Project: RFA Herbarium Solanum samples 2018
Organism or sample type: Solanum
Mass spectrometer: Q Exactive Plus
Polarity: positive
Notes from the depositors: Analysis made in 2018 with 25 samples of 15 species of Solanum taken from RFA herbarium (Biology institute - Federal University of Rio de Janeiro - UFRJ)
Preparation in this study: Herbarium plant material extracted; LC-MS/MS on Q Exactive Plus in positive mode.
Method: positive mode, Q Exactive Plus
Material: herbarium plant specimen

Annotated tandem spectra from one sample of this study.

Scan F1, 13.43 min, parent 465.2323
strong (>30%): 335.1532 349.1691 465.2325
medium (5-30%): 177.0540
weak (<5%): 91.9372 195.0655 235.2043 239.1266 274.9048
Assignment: No confident match or formula.

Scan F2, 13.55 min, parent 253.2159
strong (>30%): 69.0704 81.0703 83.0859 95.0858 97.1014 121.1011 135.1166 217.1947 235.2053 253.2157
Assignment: The ion is C16H29O2+.
Annotated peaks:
- 69.0704 = C5H9+
- 81.0703 = C6H9+
- 83.0859 = C6H11+
- 95.0858 = C7H11+
- 97.1014 = C7H13+
- 121.1011 = C9H13+
- 135.1166 = C10H15+
- 217.1947 = C16H25+ (loss of 2 H2O)
- 235.2053 = C16H27O+ (loss of H2O)
- 253.2157 = precursor

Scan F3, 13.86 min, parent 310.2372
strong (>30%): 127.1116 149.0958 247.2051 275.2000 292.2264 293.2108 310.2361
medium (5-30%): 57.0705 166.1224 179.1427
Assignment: The ion is C18H32NO3+.
Annotated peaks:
- 57.0705 = C4H9+
- 127.1116 = C8H15O+
- 149.0958 = C10H13O+
- 166.1224 = C10H16NO+
- 179.1427 = C12H19O+
- 247.2051 = C17H27O+ (loss of CH5NO2)
- 275.2000 = C18H27O2+ (loss of H2O + NH3)
- 292.2264 = C18H30NO2+ (loss of H2O)
- 293.2108 = C18H29O3+ (loss of NH3)
- 310.2361 = precursor

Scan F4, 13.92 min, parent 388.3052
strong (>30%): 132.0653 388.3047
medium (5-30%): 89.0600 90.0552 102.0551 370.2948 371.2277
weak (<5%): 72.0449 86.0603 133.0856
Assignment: The ion is C21H42NO5+.
Annotated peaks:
- 72.0449 = C3H6NO+
- 86.0603 = C4H8NO+
- 90.0552 = C3H8NO2+
- 102.0551 = C4H8NO2+
- 132.0653 = C5H10NO3+
- 370.2948 = C21H40NO4+ (loss of H2O)
- 388.3047 = precursor

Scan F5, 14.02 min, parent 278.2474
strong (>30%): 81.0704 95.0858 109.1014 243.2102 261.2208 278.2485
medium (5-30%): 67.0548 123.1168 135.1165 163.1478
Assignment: The ion is C18H32NO+.
Annotated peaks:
- 67.0548 = C5H7+
- 81.0704 = C6H9+
- 95.0858 = C7H11+
- 109.1014 = C8H13+
- 123.1168 = C9H15+
- 135.1165 = C10H15+
- 163.1478 = C12H19+
- 243.2102 = C18H27+ (loss of H2O + NH3)
- 261.2208 = C18H29O+ (loss of NH3)
- 278.2485 = precursor

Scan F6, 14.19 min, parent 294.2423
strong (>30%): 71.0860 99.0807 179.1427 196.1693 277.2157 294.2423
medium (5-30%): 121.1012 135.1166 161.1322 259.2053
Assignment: The ion is C18H32NO2+.
Annotated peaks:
- 71.0860 = C5H11+
- 99.0807 = C6H11O+
- 121.1012 = C9H13+
- 135.1166 = C10H15+
- 161.1322 = C12H17+
- 179.1427 = C12H19O+
- 196.1693 = C12H22NO+ (loss of C6H10O)
- 259.2053 = C18H27O+ (loss of H2O + NH3)
- 277.2157 = C18H29O2+ (loss of NH3)
- 294.2423 = precursor

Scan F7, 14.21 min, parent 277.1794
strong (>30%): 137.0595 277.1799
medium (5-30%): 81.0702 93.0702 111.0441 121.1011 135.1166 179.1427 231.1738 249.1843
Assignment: The ion is C17H25O3+.
Annotated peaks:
- 81.0702 = C6H9+
- 93.0702 = C7H9+
- 111.0441 = C6H7O2+
- 121.1011 = C9H13+
- 135.1166 = C10H15+
- 137.0595 = C8H9O2+
- 179.1427 = C12H19O+ (loss of C5H6O2)
- 231.1738 = C16H23O+ (loss of CH2O2)
- 249.1843 = C16H25O2+ (loss of CO)
- 277.1799 = precursor

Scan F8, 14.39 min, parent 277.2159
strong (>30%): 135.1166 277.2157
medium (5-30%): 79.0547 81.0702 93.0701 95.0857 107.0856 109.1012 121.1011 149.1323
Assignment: The ion is C18H29O2+.
Annotated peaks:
- 79.0547 = C6H7+
- 81.0702 = C6H9+
- 93.0701 = C7H9+
- 95.0857 = C7H11+
- 107.0856 = C8H11+
- 109.1012 = C8H13+
- 121.1011 = C9H13+
- 135.1166 = C10H15+
- 149.1323 = C11H17+
- 277.2157 = precursor

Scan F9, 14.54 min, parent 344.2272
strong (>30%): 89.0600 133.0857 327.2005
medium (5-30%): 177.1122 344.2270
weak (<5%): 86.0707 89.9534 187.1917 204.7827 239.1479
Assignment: heptaethylene glycol, OCCOCCOCCOCCOCCOCCOCCO; C14H30O8, [M+NH4]+. No standard was run.
Annotated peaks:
- 89.0600 = C4H9O2+ from *CCOCCO
- 133.0857 = C6H13O3+ from *CCOCCOCCO
- 177.1122 = C8H17O4+ from *CCOCCOCCOCCO
- 327.2005 = C14H31O8+ (loss of NH3)
- 344.2270 = precursor
Candidates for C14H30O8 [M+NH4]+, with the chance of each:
- heptaethylene glycol, OCCOCCOCCOCCOCCOCCOCCO: 93%
- none of these: 7%

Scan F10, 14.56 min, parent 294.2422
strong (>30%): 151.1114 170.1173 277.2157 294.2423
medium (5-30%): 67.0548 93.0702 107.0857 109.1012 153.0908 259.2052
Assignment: The ion is C18H32NO2+. Likely class: Fatty Acyls.
Annotated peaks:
- 67.0548 = C5H7+
- 93.0702 = C7H9+
- 107.0857 = C8H11+
- 109.1012 = C8H13+
- 151.1114 = C10H15O+
- 153.0908 = C9H13O2+
- 170.1173 = C9H16NO2+
- 259.2052 = C18H27O+ (loss of H2O + NH3)
- 277.2157 = C18H29O2+ (loss of NH3)
- 294.2423 = precursor

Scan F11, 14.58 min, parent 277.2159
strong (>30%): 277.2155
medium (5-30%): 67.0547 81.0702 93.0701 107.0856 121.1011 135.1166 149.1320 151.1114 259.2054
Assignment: The ion is C18H29O2+. Likely class: Fatty Acyls.
Annotated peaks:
- 67.0547 = C5H7+
- 81.0702 = C6H9+
- 93.0701 = C7H9+
- 107.0856 = C8H11+
- 121.1011 = C9H13+
- 135.1166 = C10H15+
- 149.1320 = C11H17+
- 151.1114 = C10H15O+
- 259.2054 = C18H27O+ (loss of H2O)
- 277.2155 = precursor

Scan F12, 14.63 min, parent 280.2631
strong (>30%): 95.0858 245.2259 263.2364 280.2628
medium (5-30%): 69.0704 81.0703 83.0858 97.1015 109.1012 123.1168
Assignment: The ion is C18H34NO+.
Annotated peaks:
- 69.0704 = C5H9+
- 81.0703 = C6H9+
- 83.0858 = C6H11+
- 95.0858 = C7H11+
- 97.1015 = C7H13+
- 109.1012 = C8H13+
- 123.1168 = C9H15+
- 245.2259 = C18H29+ (loss of H2O + NH3)
- 263.2364 = C18H31O+ (loss of NH3)
- 280.2628 = precursor

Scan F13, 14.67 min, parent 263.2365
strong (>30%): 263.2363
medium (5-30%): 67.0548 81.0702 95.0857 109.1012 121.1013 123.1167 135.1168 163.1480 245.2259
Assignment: The ion is C18H31O+.
Annotated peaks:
- 67.0548 = C5H7+
- 81.0702 = C6H9+
- 95.0857 = C7H11+
- 109.1012 = C8H13+
- 121.1013 = C9H13+
- 123.1167 = C9H15+
- 135.1168 = C10H15+
- 163.1480 = C12H19+
- 245.2259 = C18H29+ (loss of H2O)
- 263.2363 = precursor

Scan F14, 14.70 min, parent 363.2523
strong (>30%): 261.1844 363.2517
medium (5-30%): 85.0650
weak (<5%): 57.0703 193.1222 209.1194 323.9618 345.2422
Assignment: The ion is C22H35O4+.
Annotated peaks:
- 57.0703 = C4H9+
- 85.0650 = C5H9O+
- 193.1222 = C12H17O2+
- 261.1844 = C17H25O2+
- 363.2517 = precursor

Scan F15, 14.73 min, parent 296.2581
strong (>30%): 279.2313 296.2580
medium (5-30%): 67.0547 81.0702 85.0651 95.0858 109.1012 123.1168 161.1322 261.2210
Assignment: The ion is C18H34NO2+.
Annotated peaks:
- 67.0547 = C5H7+
- 81.0702 = C6H9+
- 85.0651 = C5H9O+
- 95.0858 = C7H11+
- 109.1012 = C8H13+
- 123.1168 = C9H15+
- 161.1322 = C12H17+
- 261.2210 = C18H29O+ (loss of H2O + NH3)
- 279.2313 = C18H31O2+ (loss of NH3)
- 296.2580 = precursor

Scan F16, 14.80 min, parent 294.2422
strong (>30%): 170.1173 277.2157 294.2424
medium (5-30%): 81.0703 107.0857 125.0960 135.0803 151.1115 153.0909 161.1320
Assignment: The ion is C18H32NO2+.
Annotated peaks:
- 81.0703 = C6H9+
- 107.0857 = C8H11+
- 125.0960 = C8H13O+
- 135.0803 = C9H11O+
- 151.1115 = C10H15O+
- 153.0909 = C9H13O2+
- 161.1320 = C12H17+
- 170.1173 = C9H16NO2+
- 277.2157 = C18H29O2+ (loss of NH3)
- 294.2424 = precursor

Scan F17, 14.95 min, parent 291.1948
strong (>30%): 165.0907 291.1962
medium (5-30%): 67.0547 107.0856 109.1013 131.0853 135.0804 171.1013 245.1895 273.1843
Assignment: The ion is C18H27O3+.
Annotated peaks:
- 67.0547 = C5H7+
- 107.0856 = C8H11+
- 109.1013 = C8H13+
- 131.0853 = C10H11+
- 135.0804 = C9H11O+
- 165.0907 = C10H13O2+
- 171.1013 = C9H15O3+
- 245.1895 = C17H25O+ (loss of CH2O2)
- 273.1843 = C18H25O2+ (loss of H2O)
- 291.1962 = precursor

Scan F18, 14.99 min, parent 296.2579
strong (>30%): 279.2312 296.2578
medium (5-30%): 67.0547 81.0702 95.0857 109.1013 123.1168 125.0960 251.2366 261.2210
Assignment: The ion is C18H34NO2+.
Annotated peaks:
- 67.0547 = C5H7+
- 81.0702 = C6H9+
- 95.0857 = C7H11+
- 109.1013 = C8H13+
- 123.1168 = C9H15+
- 125.0960 = C8H13O+
- 251.2366 = C17H31O+ (loss of CH3NO)
- 261.2210 = C18H29O+ (loss of H2O + NH3)
- 279.2312 = C18H31O2+ (loss of NH3)
- 296.2578 = precursor

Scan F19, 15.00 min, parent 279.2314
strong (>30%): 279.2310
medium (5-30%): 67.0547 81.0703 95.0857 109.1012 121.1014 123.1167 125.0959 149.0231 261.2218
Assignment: The ion is C18H31O2+. Co-elutes with F18, which gives this ion as a fragment: possibly formed in the source.
Annotated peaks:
- 67.0547 = C5H7+
- 81.0703 = C6H9+
- 95.0857 = C7H11+
- 109.1012 = C8H13+
- 121.1014 = C9H13+
- 123.1167 = C9H15+
- 125.0959 = C8H13O+
- 261.2218 = C18H29O+ (loss of H2O)
- 279.2310 = precursor

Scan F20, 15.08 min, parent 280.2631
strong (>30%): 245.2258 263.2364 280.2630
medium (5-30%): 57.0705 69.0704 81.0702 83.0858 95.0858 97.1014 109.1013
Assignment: The ion is C18H34NO+.
Annotated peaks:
- 57.0705 = C4H9+
- 69.0704 = C5H9+
- 81.0702 = C6H9+
- 83.0858 = C6H11+
- 95.0858 = C7H11+
- 97.1014 = C7H13+
- 109.1013 = C8H13+
- 245.2258 = C18H29+ (loss of H2O + NH3)
- 263.2364 = C18H31O+ (loss of NH3)
- 280.2630 = precursor

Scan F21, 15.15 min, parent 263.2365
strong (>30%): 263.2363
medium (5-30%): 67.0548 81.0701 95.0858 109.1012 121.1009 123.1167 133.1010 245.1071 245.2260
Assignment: The ion is C18H31O+. Co-elutes with F20, which gives this ion as a fragment: possibly formed in the source.
Annotated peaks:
- 67.0548 = C5H7+
- 81.0701 = C6H9+
- 95.0858 = C7H11+
- 109.1012 = C8H13+
- 121.1009 = C9H13+
- 123.1167 = C9H15+
- 133.1010 = C10H13+
- 245.2260 = C18H29+ (loss of H2O)
- 263.2363 = precursor

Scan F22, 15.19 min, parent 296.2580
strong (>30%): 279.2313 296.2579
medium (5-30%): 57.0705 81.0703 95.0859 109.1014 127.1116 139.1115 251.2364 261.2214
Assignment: The ion is C18H34NO2+.
Annotated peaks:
- 57.0705 = C4H9+
- 81.0703 = C6H9+
- 95.0859 = C7H11+
- 109.1014 = C8H13+
- 127.1116 = C8H15O+
- 139.1115 = C9H15O+
- 251.2364 = C17H31O+ (loss of CH3NO)
- 261.2214 = C18H29O+ (loss of H2O + NH3)
- 279.2313 = C18H31O2+ (loss of NH3)
- 296.2579 = precursor

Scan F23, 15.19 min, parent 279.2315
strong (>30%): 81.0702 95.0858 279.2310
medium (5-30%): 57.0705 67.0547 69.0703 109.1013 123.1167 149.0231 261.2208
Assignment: The ion is C18H31O2+.
Annotated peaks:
- 57.0705 = C4H9+
- 67.0547 = C5H7+
- 69.0703 = C5H9+
- 81.0702 = C6H9+
- 95.0858 = C7H11+
- 109.1013 = C8H13+
- 123.1167 = C9H15+
- 261.2208 = C18H29O+ (loss of H2O)
- 279.2310 = precursor

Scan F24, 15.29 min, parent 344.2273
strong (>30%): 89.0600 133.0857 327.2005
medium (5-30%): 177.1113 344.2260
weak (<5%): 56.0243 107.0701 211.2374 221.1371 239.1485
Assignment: heptaethylene glycol, OCCOCCOCCOCCOCCOCCOCCO; C14H30O8, [M+NH4]+. No standard was run.
Annotated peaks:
- 89.0600 = C4H9O2+ from *CCOCCO
- 133.0857 = C6H13O3+ from *CCOCCOCCO
- 177.1113 = C8H17O4+ from *CCOCCOCCOCCO
- 327.2005 = C14H31O8+ (loss of NH3)
- 344.2260 = precursor
Candidates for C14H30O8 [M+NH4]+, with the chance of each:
- heptaethylene glycol, OCCOCCOCCOCCOCCOCCOCCO: 94%
- none of these: 6%

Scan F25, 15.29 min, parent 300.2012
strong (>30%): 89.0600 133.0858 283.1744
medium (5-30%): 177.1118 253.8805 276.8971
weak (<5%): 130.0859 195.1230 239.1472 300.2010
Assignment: Hexaethylene glycol, OCCOCCOCCOCCOCCOCCO; C12H26O7, [M+NH4]+. No standard was run. Likely class: Organooxygen compounds.
Annotated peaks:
- 89.0600 = C4H9O2+ from *CCOCCO
- 133.0858 = C6H13O3+ from *CCOCCOCCO
- 283.1744 = C12H27O7+ (loss of NH3)
- 300.2010 = precursor
Candidates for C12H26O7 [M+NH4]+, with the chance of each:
- Hexaethylene glycol, OCCOCCOCCOCCOCCOCCO: 93%
- none of these: 7%

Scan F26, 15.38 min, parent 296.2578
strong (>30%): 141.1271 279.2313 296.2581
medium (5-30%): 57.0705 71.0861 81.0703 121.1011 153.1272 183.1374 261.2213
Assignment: The ion is C18H34NO2+.
Annotated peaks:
- 57.0705 = C4H9+
- 71.0861 = C5H11+
- 81.0703 = C6H9+
- 121.1011 = C9H13+
- 141.1271 = C9H17O+
- 153.1272 = C10H17O+
- 183.1374 = C11H19O2+
- 261.2213 = C18H29O+ (loss of H2O + NH3)
- 279.2313 = C18H31O2+ (loss of NH3)
- 296.2581 = precursor

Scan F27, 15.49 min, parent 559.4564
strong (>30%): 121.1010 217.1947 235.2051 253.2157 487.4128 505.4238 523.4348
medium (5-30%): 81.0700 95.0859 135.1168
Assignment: C32H63O7+; most likely C32H62O7 as [M+H]+. No structure assigned.
Annotated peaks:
- 81.0700 = C6H9+
- 95.0859 = C7H11+
- 121.1010 = C9H13+
- 135.1168 = C10H15+
- 217.1947 = C16H25+
- 235.2051 = C16H27O+
- 253.2157 = C16H29O2+
- 505.4238 = C32H57O4+ (loss of 3 H2O)
- 523.4348 = C32H59O5+ (loss of 2 H2O)
Candidates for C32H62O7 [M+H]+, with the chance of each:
- O=C(O)CCCCCCCCC(O)CCCCCCOC(=O)CCCCCCCCC(O)CCCCCCO: 10%
- O=C(O)CCCCCCCCC(CCCCCCO)OC(=O)CCCCCCCCC(O)CCCCCCO: 6%
- none of these: 84%

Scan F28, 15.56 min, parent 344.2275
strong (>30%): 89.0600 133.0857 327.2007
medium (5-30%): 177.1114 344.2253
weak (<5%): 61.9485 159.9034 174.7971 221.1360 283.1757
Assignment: heptaethylene glycol, OCCOCCOCCOCCOCCOCCOCCO; C14H30O8, [M+NH4]+. No standard was run. Likely class: Organooxygen compounds.
Annotated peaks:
- 89.0600 = C4H9O2+ from *CCOCCO
- 133.0857 = C6H13O3+ from *CCOCCOCCO
- 177.1114 = C8H17O4+ from *CCOCCOCCOCCO
- 327.2007 = C14H31O8+ (loss of NH3)
- 344.2253 = precursor
Candidates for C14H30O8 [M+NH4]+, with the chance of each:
- heptaethylene glycol, OCCOCCOCCOCCOCCOCCOCCO: 93%
- none of these: 7%

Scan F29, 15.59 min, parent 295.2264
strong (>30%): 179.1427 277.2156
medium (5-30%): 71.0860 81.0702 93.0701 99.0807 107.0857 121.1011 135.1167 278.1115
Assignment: C18H31O3+; most likely C18H30O3 as [M+H]+. No structure assigned.
Annotated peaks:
- 71.0860 = C5H11+
- 81.0702 = C6H9+
- 93.0701 = C7H9+
- 99.0807 = C6H11O+
- 107.0857 = C8H11+
- 121.1011 = C9H13+
- 135.1167 = C10H15+
- 179.1427 = C12H19O+
- 277.2156 = C18H29O2+ (loss of H2O)

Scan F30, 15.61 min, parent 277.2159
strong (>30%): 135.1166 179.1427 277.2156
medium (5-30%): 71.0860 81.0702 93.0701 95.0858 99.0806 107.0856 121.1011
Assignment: The ion is C18H29O2+.
Annotated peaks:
- 71.0860 = C5H11+
- 81.0702 = C6H9+
- 93.0701 = C7H9+
- 95.0858 = C7H11+
- 99.0806 = C6H11O+
- 107.0856 = C8H11+
- 121.1011 = C9H13+
- 135.1166 = C10H15+
- 179.1427 = C12H19O+ (loss of C6H10O)
- 277.2156 = precursor

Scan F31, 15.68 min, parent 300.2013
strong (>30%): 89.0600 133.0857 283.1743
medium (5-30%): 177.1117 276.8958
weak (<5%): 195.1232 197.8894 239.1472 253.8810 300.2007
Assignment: Hexaethylene glycol, OCCOCCOCCOCCOCCOCCO; C12H26O7, [M+NH4]+. No standard was run. Likely class: Organooxygen compounds.
Annotated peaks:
- 89.0600 = C4H9O2+ from *CCOCCO
- 133.0857 = C6H13O3+ from *CCOCCOCCO
- 283.1743 = C12H27O7+ (loss of NH3)
- 300.2007 = precursor
Candidates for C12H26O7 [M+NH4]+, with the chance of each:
- Hexaethylene glycol, OCCOCCOCCOCCOCCOCCO: 93%
- none of these: 7%

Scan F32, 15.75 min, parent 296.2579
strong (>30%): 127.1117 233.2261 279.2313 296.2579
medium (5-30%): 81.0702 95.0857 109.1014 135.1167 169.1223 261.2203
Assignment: The ion is C18H34NO2+.
Annotated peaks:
- 81.0702 = C6H9+
- 95.0857 = C7H11+
- 109.1014 = C8H13+
- 127.1117 = C8H15O+
- 135.1167 = C10H15+
- 169.1223 = C10H17O2+
- 233.2261 = C17H29+ (loss of CH5NO2)
- 261.2203 = C18H29O+ (loss of H2O + NH3)
- 279.2313 = C18H31O2+ (loss of NH3)
- 296.2579 = precursor

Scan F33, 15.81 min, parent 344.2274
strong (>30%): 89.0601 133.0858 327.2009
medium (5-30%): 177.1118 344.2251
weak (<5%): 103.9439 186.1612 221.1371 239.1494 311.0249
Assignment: heptaethylene glycol, OCCOCCOCCOCCOCCOCCOCCO; C14H30O8, [M+NH4]+. No standard was run.
Annotated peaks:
- 89.0601 = C4H9O2+ from *CCOCCO
- 133.0858 = C6H13O3+ from *CCOCCOCCO
- 177.1118 = C8H17O4+ from *CCOCCOCCOCCO
- 327.2009 = C14H31O8+ (loss of NH3)
- 344.2251 = precursor
Candidates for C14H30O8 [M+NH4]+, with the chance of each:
- heptaethylene glycol, OCCOCCOCCOCCOCCOCCOCCO: 94%
- none of these: 6%

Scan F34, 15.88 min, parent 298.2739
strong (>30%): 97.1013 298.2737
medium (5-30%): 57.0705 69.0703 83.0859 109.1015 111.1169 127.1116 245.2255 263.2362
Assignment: The ion is C18H36NO2+.
Annotated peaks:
- 57.0705 = C4H9+
- 69.0703 = C5H9+
- 83.0859 = C6H11+
- 97.1013 = C7H13+
- 109.1015 = C8H13+
- 111.1169 = C8H15+
- 127.1116 = C8H15O+
- 245.2255 = C18H29+ (loss of 2 H2O + NH3)
- 263.2362 = C18H31O+ (loss of H2O + NH3)
- 298.2737 = precursor

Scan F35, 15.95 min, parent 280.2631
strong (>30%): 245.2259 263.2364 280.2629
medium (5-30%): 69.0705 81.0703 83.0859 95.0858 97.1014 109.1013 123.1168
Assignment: The ion is C18H34NO+.
Annotated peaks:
- 69.0705 = C5H9+
- 81.0703 = C6H9+
- 83.0859 = C6H11+
- 95.0858 = C7H11+
- 97.1014 = C7H13+
- 109.1013 = C8H13+
- 123.1168 = C9H15+
- 245.2259 = C18H29+ (loss of H2O + NH3)
- 263.2364 = C18H31O+ (loss of NH3)
- 280.2629 = precursor

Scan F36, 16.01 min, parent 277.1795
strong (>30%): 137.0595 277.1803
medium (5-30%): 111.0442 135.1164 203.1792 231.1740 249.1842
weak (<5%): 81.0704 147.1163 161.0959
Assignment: The ion is C17H25O3+.
Annotated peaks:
- 81.0704 = C6H9+
- 111.0442 = C6H7O2+
- 135.1164 = C10H15+
- 137.0595 = C8H9O2+
- 147.1163 = C11H15+
- 161.0959 = C11H13O+
- 203.1792 = C15H23+ (loss of C2H2O3)
- 231.1740 = C16H23O+ (loss of CH2O2)
- 249.1842 = C16H25O2+ (loss of CO)
- 277.1803 = precursor

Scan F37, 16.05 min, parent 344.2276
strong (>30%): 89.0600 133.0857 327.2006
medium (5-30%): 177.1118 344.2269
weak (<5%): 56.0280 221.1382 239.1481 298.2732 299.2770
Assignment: heptaethylene glycol, OCCOCCOCCOCCOCCOCCOCCO; C14H30O8, [M+NH4]+. No standard was run. Likely class: Organooxygen compounds.
Annotated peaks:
- 89.0600 = C4H9O2+ from *CCOCCO
- 133.0857 = C6H13O3+ from *CCOCCOCCO
- 177.1118 = C8H17O4+ from *CCOCCOCCOCCO
- 327.2006 = C14H31O8+ (loss of NH3)
- 344.2269 = precursor
Candidates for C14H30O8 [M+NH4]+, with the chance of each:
- heptaethylene glycol, OCCOCCOCCOCCOCCOCCOCCO: 93%
- none of these: 7%

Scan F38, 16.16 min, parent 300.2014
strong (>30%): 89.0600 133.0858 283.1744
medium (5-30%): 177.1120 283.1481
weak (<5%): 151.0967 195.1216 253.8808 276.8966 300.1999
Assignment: Hexaethylene glycol, OCCOCCOCCOCCOCCOCCO; C12H26O7, [M+NH4]+. No standard was run.
Annotated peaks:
- 89.0600 = C4H9O2+ from *CCOCCO
- 133.0858 = C6H13O3+ from *CCOCCOCCO
- 283.1744 = C12H27O7+ (loss of NH3)
- 300.1999 = precursor
Candidates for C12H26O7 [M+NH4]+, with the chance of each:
- Hexaethylene glycol, OCCOCCOCCOCCOCCOCCO: 93%
- none of these: 7%
